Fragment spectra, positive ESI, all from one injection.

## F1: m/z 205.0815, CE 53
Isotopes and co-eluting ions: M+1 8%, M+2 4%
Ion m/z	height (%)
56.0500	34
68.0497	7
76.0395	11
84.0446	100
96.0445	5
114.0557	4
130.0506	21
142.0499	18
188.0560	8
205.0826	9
Neutral formula C7H12N2O5 ([M+H]+); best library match Glutamylglycine, SMILES C(CC(=O)NCC(=O)O)C(N)C(=O)O. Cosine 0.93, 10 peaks. Eluted at 754 s.

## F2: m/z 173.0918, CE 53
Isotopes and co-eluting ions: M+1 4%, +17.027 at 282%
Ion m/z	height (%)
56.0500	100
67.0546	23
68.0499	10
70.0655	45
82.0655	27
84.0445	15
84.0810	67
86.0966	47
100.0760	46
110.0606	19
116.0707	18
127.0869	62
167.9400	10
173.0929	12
The ion is C7H13N2O3+. Eluted at 734 s.

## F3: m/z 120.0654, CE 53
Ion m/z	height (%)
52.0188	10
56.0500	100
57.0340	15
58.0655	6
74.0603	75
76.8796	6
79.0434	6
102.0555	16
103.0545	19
C4H10NO3+; most likely C4H9NO3 as [M+H]+. No structure assigned. Likely class: Carboxylic acids and derivatives. Eluted at 725 s.
Candidates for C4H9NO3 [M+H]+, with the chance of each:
- threonine, CC(O)C(N)C(=O)O 0.16
- other 0.84

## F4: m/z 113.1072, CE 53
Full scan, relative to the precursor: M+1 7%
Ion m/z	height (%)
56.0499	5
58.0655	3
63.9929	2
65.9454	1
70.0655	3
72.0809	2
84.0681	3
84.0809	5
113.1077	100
1,4-Diazabicyclo[2.2.2]octane, C6H12N2, [M+H]+, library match (level 2). SMILES C1CN2CCN1CC2 A positional isomer or stereoisomer could give the same spectrum. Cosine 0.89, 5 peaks. Eluted at 751 s.

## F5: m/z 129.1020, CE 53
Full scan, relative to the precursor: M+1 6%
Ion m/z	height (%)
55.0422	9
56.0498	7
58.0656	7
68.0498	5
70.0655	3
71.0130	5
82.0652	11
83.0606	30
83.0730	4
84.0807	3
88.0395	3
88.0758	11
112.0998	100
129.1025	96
The ion is C6H13N2O+. Eluted at 754 s.

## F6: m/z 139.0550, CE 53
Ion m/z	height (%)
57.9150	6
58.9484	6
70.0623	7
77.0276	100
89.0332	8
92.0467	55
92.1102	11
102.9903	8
No annotation. Eluted at 740 s.

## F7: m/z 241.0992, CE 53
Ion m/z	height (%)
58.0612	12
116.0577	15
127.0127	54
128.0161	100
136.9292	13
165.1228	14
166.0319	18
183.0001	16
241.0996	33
Unknown. Eluted at 747 s.

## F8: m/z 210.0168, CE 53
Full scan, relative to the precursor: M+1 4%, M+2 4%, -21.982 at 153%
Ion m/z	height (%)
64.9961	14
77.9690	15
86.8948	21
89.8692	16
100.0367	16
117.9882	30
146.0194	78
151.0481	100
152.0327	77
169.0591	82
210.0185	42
No annotation. Eluted at 724 s.

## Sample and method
Organism or sample type: Rattus norvegicus
Acquired on: Thermo Q Exactive Orbitrap
Dose: 15 mg/kg/day
Material: serum
Time: 3 weeks treatment
Treatment: fluoxetine
Health: control (group housed)
This injection: group: Control
Data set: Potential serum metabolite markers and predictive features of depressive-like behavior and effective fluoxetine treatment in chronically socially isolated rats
